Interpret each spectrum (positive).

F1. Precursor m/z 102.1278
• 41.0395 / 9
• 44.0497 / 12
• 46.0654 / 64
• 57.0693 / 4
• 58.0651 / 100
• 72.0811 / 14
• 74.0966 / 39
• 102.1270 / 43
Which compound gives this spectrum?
Composition C6H16N+; not identified further.
Peak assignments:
- 44.0497: C2H6N+
- 46.0654: C2H8N+
- 57.0693: C4H9+
- 58.0651: C3H8N+
- 72.0811: C4H10N+
- 74.0966: C4H12N+
- 102.1270: precursor

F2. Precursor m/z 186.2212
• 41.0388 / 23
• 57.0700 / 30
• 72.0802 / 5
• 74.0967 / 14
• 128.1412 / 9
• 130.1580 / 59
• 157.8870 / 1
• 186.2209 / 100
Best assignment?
Composition C12H28N+; not identified further.
Peak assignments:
- 41.0388: C3H5+
- 57.0700: C4H9+
- 72.0802: C4H10N+
- 74.0967: C4H12N+
- 130.1580: C8H20N+
- 186.2209: precursor

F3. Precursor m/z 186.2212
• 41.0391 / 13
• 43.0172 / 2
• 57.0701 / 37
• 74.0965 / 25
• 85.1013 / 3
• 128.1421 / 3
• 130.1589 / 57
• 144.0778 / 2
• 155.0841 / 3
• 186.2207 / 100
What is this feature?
Composition C12H28N+; not identified further. Likely class: Organonitrogen compounds.
Peak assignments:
- 41.0391: C3H5+
- 57.0701: C4H9+
- 74.0965: C4H12N+
- 85.1013: C6H13+
- 128.1421: C8H18N+
- 130.1589: C8H20N+
- 186.2207: precursor

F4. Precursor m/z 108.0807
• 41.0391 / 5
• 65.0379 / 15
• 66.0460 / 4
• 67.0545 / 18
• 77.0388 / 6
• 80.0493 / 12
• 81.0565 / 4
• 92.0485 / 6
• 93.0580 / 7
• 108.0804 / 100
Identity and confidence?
Level 3: C7H9N | [M+H]+ | 2,6-Dimethylpyridine or isomer | Cc1cccc(C)n1. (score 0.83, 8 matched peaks).
Peak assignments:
- 41.0391: C3H5+
- 65.0379: C5H5+
- 67.0545: C5H7+
- 80.0493: C5H6N+
- 92.0485: C6H6N+
- 93.0580: C6H7N+•
- 108.0804: precursor

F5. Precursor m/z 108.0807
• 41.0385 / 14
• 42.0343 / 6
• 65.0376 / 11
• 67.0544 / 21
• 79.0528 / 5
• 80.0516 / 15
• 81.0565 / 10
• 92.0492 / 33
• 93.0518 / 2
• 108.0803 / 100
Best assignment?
Composition C7H10N+; not identified further.
Peak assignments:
- 41.0385: C3H5+
- 42.0343: C2H4N+
- 65.0376: C5H5+
- 67.0544: C5H7+
- 92.0492: C6H6N+
- 108.0803: precursor

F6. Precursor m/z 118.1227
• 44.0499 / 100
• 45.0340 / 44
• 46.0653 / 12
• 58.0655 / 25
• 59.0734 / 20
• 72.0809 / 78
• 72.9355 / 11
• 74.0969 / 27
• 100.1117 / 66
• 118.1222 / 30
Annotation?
[M+H]+ of N,N-Diethylethanolamine (C6H15NO); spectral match. CCN(CC)CCO. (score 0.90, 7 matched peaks).
Peak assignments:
- 44.0499: C2H6N+
- 45.0340: C2H5O+
- 46.0653: C2H8N+
- 58.0655: C3H8N+
- 72.0809: C4H10N+
- 74.0969: C4H12N+
- 100.1117: C6H14N+
- 118.1222: precursor

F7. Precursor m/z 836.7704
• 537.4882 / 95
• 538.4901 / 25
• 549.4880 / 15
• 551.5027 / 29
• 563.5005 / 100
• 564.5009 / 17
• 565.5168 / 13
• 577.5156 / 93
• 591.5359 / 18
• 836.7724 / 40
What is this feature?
Lipid: TG 49:1 (C52H98O6, [M+NH4]+).
Peak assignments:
- 537.4882: C34H65O4+
- 549.4880: C35H65O4+
- 551.5027: C35H67O4+
- 563.5005: C36H67O4+
- 565.5168: C36H69O4+
- 577.5156: C37H69O4+
- 836.7724: precursor

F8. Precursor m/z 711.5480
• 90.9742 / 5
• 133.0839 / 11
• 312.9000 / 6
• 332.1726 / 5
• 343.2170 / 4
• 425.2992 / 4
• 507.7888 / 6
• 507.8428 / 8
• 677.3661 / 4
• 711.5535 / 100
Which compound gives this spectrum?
Unassigned.

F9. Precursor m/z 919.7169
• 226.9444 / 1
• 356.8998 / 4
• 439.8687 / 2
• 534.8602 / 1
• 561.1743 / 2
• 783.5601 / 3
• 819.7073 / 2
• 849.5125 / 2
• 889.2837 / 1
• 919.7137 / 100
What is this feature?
No confident match or formula.

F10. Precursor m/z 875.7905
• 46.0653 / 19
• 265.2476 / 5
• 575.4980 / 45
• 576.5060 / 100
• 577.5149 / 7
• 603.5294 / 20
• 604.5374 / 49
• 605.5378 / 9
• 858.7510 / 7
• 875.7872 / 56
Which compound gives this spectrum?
No confident match or formula.

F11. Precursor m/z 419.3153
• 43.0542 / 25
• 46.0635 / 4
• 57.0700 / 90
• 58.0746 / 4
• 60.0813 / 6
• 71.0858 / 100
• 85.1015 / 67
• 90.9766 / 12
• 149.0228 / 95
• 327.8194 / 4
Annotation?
Neutral formula C26H42O4 ([M+H]+); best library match Bis(3,5,5-trimethylhexyl) phthalate, SMILES CC(CCOC(=O)c1ccccc1C(=O)OCCC(C)CC(C)(C)C)CC(C)(C)C. A positional isomer or stereoisomer could give the same spectrum. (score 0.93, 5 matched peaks).
Peak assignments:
- 43.0542: C3H7+
- 57.0700: C4H9+
- 71.0858: C5H11+
- 85.1015: C6H13+
- 149.0228: C8H5O3+

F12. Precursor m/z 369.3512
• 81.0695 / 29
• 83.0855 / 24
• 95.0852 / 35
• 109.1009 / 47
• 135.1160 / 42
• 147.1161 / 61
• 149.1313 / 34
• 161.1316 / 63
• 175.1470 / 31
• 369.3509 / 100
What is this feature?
Composition C27H45+; not identified further.
Peak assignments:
- 81.0695: C6H9+
- 83.0855: C6H11+
- 95.0852: C7H11+
- 109.1009: C8H13+
- 135.1160: C10H15+
- 147.1161: C11H15+
- 149.1313: C11H17+
- 161.1316: C12H17+
- 175.1470: C13H19+
- 369.3509: precursor

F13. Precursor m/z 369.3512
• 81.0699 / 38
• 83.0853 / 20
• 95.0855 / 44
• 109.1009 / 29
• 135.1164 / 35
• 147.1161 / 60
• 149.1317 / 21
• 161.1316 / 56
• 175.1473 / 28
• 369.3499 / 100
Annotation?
Composition C27H45+; not identified further.
Peak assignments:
- 81.0699: C6H9+
- 83.0853: C6H11+
- 95.0855: C7H11+
- 109.1009: C8H13+
- 135.1164: C10H15+
- 147.1161: C11H15+
- 149.1317: C11H17+
- 161.1316: C12H17+
- 175.1473: C13H19+
- 369.3499: precursor

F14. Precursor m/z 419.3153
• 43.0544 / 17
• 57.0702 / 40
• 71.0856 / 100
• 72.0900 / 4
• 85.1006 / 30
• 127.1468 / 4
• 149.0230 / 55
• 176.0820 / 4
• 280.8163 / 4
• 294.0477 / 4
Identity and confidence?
Level 2: Bis(3,5,5-trimethylhexyl) phthalate | C26H42O4 | [M+H]+ | CC(CCOC(=O)c1ccccc1C(=O)OCCC(C)CC(C)(C)C)CC(C)(C)C Regioisomers cannot be ruled out by MS2. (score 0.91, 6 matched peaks).
Peak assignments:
- 43.0544: C3H7+
- 57.0702: C4H9+
- 71.0856: C5H11+
- 85.1006: C6H13+
- 127.1468: C9H19+
- 149.0230: C8H5O3+

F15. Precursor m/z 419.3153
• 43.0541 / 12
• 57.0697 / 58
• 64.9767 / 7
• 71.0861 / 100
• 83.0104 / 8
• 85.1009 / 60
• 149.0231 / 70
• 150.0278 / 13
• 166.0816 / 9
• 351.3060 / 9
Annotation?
Bis(3,5,5-trimethylhexyl) phthalate, C26H42O4, [M+H]+, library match (level 2). SMILES CC(CCOC(=O)c1ccccc1C(=O)OCCC(C)CC(C)(C)C)CC(C)(C)C Stereochemistry is not determined. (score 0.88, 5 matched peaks).
Peak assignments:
- 43.0541: C3H7+
- 57.0697: C4H9+
- 71.0861: C5H11+
- 85.1009: C6H13+
- 149.0231: C8H5O3+

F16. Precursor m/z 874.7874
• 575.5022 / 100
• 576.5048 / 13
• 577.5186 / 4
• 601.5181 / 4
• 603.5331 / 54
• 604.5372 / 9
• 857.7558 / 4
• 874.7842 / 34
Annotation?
Lipid: TG 52:3 (C55H100O6, [M+NH4]+). Sum composition; the individual chains are not resolved.
Peak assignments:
- 575.5022: C37H67O4+
- 577.5186: C37H69O4+
- 601.5181: C39H69O4+
- 603.5331: C39H71O4+
- 857.7558: C55H101O6+
- 874.7842: precursor

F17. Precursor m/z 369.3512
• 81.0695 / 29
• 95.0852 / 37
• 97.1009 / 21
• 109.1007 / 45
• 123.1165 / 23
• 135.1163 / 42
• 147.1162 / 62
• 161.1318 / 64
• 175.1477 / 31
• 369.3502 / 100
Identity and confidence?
Composition C27H45+; not identified further. Likely class: Steroids and steroid derivatives.
Peak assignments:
- 81.0695: C6H9+
- 95.0852: C7H11+
- 97.1009: C7H13+
- 109.1007: C8H13+
- 123.1165: C9H15+
- 135.1163: C10H15+
- 147.1162: C11H15+
- 161.1318: C12H17+
- 175.1477: C13H19+
- 369.3502: precursor

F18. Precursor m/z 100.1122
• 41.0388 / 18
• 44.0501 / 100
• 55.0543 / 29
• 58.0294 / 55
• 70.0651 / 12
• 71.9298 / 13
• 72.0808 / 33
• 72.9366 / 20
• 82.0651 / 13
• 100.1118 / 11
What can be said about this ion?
Likely formula C6H13N ([M+H]+, ion C6H14N+).
Peak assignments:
- 41.0388: C3H5+
- 44.0501: C2H6N+
- 55.0543: C4H7+
- 70.0651: C4H8N+
- 72.0808: C4H10N+
- 100.1118: precursor
Structure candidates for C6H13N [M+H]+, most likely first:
- CC1CCCCN1 13%
- Cyclohexylamine, NC1CCCCC1 6%
- 2,5-dimethylpyrrolidine, CC1CCC(C)N1 3%
- not listed 78%

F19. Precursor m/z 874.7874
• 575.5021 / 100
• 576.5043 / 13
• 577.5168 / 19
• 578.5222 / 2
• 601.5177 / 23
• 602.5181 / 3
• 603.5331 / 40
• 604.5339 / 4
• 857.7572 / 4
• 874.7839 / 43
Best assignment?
[M+NH4]+ of TG 52:3, C55H100O6 (rule-based lipid annotation). Only the total of carbons and double bonds is known.
Peak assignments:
- 575.5021: C37H67O4+
- 577.5168: C37H69O4+
- 601.5177: C39H69O4+
- 603.5331: C39H71O4+
- 874.7839: precursor

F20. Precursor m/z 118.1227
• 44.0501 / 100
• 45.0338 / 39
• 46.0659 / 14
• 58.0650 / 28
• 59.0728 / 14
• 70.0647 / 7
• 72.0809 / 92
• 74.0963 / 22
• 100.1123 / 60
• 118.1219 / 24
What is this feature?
N,N-Diethylethanolamine, C6H15NO, [M+H]+, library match (level 2). SMILES CCN(CC)CCO. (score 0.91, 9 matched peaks).
Peak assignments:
- 44.0501: C2H6N+
- 45.0338: C2H5O+
- 46.0659: C2H8N+
- 58.0650: C3H8N+
- 70.0647: C4H8N+
- 72.0809: C4H10N+
- 74.0963: C4H12N+
- 100.1123: C6H14N+
- 118.1219: precursor

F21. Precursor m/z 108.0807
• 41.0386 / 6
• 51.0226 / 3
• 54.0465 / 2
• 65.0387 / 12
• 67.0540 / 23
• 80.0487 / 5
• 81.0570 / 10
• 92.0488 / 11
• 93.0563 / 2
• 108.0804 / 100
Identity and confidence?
[M+H]+ of C7H9N. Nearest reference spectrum 2,6-Dimethylpyridine, Cc1cccc(C)n1; the fit is partial, so an isomer is as likely. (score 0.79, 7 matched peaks).
Peak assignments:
- 41.0386: C3H5+
- 65.0387: C5H5+
- 67.0540: C5H7+
- 80.0487: C5H6N+
- 92.0488: C6H6N+
- 108.0804: precursor

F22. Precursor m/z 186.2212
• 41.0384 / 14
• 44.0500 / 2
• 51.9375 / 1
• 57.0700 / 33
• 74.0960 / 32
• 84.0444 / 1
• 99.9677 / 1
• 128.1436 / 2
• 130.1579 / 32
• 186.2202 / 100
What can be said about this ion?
Composition C12H28N+; not identified further. Likely class: Organonitrogen compounds.
Peak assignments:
- 41.0384: C3H5+
- 44.0500: C2H6N+
- 57.0700: C4H9+
- 74.0960: C4H12N+
- 128.1436: C8H18N+
- 130.1579: C8H20N+
- 186.2202: precursor

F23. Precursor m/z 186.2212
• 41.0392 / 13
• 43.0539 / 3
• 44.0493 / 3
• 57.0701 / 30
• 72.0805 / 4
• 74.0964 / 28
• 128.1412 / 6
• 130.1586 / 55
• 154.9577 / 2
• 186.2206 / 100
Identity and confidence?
Composition C12H28N+; not identified further.
Peak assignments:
- 41.0392: C3H5+
- 43.0539: C3H7+
- 44.0493: C2H6N+
- 57.0701: C4H9+
- 72.0805: C4H10N+
- 74.0964: C4H12N+
- 130.1586: C8H20N+
- 186.2206: precursor

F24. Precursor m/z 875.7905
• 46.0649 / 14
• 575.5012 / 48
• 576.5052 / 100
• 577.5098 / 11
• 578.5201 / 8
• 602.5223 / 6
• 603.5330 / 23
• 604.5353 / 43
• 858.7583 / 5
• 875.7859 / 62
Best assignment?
Not annotated.

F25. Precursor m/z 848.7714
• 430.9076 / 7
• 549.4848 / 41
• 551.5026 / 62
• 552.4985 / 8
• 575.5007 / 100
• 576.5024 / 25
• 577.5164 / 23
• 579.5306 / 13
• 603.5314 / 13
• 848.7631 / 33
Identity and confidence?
triacylglycerol; TG 50:2; C53H98O6; [M+NH4]+. Only the total of carbons and double bonds is known.
Peak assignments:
- 549.4848: C35H65O4+
- 551.5026: C35H67O4+
- 552.4985: C34H66NO4+
- 575.5007: C37H67O4+
- 577.5164: C37H69O4+
- 603.5314: C39H71O4+
- 848.7631: precursor

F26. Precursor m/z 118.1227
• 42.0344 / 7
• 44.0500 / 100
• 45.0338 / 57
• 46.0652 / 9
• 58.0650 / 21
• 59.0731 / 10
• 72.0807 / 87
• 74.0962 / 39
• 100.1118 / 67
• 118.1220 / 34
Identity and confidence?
[M+H]+, C6H15NO, C(CO)N(CC)CC, N,N-Diethylethanolamine [level 2]. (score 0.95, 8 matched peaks).
Peak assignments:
- 44.0500: C2H6N+
- 45.0338: C2H5O+
- 46.0652: C2H8N+
- 58.0650: C3H8N+
- 72.0807: C4H10N+
- 74.0962: C4H12N+
- 100.1118: C6H14N+
- 118.1220: precursor

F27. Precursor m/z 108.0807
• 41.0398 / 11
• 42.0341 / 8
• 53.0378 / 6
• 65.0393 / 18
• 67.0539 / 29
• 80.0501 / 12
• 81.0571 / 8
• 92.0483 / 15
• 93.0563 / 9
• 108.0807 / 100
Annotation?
Composition C7H10N+; not identified further. Likely class: Pyridines and derivatives.
Peak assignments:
- 42.0341: C2H4N+
- 53.0378: C4H5+
- 65.0393: C5H5+
- 67.0539: C5H7+
- 80.0501: C5H6N+
- 92.0483: C6H6N+
- 93.0563: C6H7N+•
- 108.0807: precursor

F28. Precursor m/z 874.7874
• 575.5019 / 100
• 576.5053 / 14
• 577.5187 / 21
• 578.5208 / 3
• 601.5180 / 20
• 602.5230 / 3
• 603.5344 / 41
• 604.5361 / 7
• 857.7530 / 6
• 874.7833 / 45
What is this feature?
[M+NH4]+ of TG 52:3, C55H100O6 (rule-based lipid annotation).
Peak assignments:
- 575.5019: C37H67O4+
- 577.5187: C37H69O4+
- 601.5180: C39H69O4+
- 603.5344: C39H71O4+
- 874.7833: precursor

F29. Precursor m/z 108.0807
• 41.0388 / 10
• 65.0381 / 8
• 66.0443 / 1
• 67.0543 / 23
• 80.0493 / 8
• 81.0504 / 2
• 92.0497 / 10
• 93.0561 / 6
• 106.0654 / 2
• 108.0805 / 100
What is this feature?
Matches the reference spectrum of 2,6-Dimethylpyridine. Formula C7H9N, ion [M+H]+, structure Cc1cccc(C)n1. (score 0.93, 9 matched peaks).
Peak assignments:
- 41.0388: C3H5+
- 65.0381: C5H5+
- 67.0543: C5H7+
- 80.0493: C5H6N+
- 92.0497: C6H6N+
- 93.0561: C6H7N+•
- 108.0805: precursor

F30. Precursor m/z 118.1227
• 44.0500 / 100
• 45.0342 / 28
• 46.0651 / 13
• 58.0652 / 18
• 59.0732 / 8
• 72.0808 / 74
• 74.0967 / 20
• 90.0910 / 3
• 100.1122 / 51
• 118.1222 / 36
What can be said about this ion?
[M+H]+, C6H15NO, CCN(CC)CCO, N,N-Diethylethanolamine [level 2]. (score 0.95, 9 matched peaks).
Peak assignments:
- 44.0500: C2H6N+
- 45.0342: C2H5O+
- 46.0651: C2H8N+
- 58.0652: C3H8N+
- 72.0808: C4H10N+
- 74.0967: C4H12N+
- 100.1122: C6H14N+
- 118.1222: precursor

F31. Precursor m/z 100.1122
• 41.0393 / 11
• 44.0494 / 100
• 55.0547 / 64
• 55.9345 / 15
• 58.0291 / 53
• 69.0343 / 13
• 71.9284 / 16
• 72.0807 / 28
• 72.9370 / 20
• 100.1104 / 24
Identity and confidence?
Likely formula C6H13N ([M+H]+, ion C6H14N+).
Peak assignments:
- 41.0393: C3H5+
- 44.0494: C2H6N+
- 55.0547: C4H7+
- 72.0807: C4H10N+
Structure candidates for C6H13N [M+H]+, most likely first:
- CC1CCCCN1 13%
- Cyclohexylamine, NC1CCCCC1 6%
- 2,5-dimethylpyrrolidine, CC1CCC(C)N1 3%
- not listed 78%

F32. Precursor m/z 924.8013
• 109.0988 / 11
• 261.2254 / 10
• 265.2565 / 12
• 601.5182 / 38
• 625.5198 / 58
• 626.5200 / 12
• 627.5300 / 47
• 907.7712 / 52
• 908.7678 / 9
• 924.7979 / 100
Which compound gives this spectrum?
Level 3: TG 56:6 | C59H102O6 | [M+NH4]+.
Peak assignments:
- 601.5182: C39H69O4+
- 625.5198: C41H69O4+
- 907.7712: C59H103O6+
- 908.7678: C58H102NO6+
- 924.7979: precursor

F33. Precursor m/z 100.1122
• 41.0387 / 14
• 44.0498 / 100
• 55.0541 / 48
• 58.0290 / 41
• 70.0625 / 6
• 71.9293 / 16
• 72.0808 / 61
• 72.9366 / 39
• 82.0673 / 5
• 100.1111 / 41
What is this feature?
Likely formula C6H13N ([M+H]+, ion C6H14N+).
Peak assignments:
- 41.0387: C3H5+
- 44.0498: C2H6N+
- 55.0541: C4H7+
- 72.0808: C4H10N+
- 100.1111: precursor
Structure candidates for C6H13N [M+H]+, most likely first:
- CC1CCCCN1 13%
- Cyclohexylamine, NC1CCCCC1 6%
- 2,5-dimethylpyrrolidine, CC1CCC(C)N1 3%
- not listed 78%

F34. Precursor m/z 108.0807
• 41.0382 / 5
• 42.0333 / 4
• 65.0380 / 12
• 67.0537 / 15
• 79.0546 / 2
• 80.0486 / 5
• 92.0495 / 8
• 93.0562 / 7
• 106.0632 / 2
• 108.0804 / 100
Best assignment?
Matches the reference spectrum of 2,6-Dimethylpyridine. Formula C7H9N, ion [M+H]+, structure c1ccc(C)nc1C. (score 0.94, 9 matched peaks).
Peak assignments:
- 41.0382: C3H5+
- 42.0333: C2H4N+
- 65.0380: C5H5+
- 67.0537: C5H7+
- 79.0546: C6H7+
- 80.0486: C5H6N+
- 92.0495: C6H6N+
- 93.0562: C6H7N+•
- 108.0804: precursor

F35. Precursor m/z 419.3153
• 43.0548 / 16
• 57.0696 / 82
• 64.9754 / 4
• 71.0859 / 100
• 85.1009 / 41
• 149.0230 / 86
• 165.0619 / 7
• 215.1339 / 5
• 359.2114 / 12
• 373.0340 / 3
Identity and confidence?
[M+H]+, C26H42O4, C(C(C)CCOC(=O)c1ccccc1C(=O)OCCC(C)CC(C)(C)C)C(C)(C)C, Bis(3,5,5-trimethylhexyl) phthalate [level 2] Ambiguous: Diisononyl phthalate (CC(C)CCCCCCOC(=O)c1ccccc1C(=O)OCCCCCCC(C)C) fits too. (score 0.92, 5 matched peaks).
Peak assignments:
- 43.0548: C3H7+
- 57.0696: C4H9+
- 71.0859: C5H11+
- 85.1009: C6H13+
- 149.0230: C8H5O3+

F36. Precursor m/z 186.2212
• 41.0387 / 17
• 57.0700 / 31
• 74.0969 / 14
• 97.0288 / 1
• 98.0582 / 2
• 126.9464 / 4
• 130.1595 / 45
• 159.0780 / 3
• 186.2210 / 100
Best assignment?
Composition C12H28N+; not identified further.
Peak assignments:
- 41.0387: C3H5+
- 57.0700: C4H9+
- 74.0969: C4H12N+
- 130.1595: C8H20N+
- 186.2210: precursor

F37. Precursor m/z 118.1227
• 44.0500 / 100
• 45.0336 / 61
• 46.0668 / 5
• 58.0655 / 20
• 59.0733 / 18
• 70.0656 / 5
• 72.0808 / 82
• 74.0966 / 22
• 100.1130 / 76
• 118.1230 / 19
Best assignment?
N,N-Diethylethanolamine, C6H15NO, [M+H]+, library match (level 2). SMILES CCN(CC)CCO. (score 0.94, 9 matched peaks).
Peak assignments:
- 44.0500: C2H6N+
- 45.0336: C2H5O+
- 58.0655: C3H8N+
- 70.0656: C4H8N+
- 72.0808: C4H10N+
- 74.0966: C4H12N+
- 118.1230: precursor

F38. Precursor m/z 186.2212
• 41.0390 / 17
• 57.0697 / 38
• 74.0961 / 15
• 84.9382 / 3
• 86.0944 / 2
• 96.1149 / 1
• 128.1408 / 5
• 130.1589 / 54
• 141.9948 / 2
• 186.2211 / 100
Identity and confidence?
Composition C12H28N+; not identified further. Likely class: Organonitrogen compounds.
Peak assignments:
- 41.0390: C3H5+
- 57.0697: C4H9+
- 74.0961: C4H12N+
- 130.1589: C8H20N+
- 186.2211: precursor

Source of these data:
Species: Homo sapiens
Instrument: 6545 Q-TOF LC/MS
Study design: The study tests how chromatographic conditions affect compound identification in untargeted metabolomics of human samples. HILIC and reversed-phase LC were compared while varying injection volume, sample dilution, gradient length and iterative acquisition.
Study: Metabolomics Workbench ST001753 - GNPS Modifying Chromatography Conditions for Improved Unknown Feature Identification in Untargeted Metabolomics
Tags: GNPS
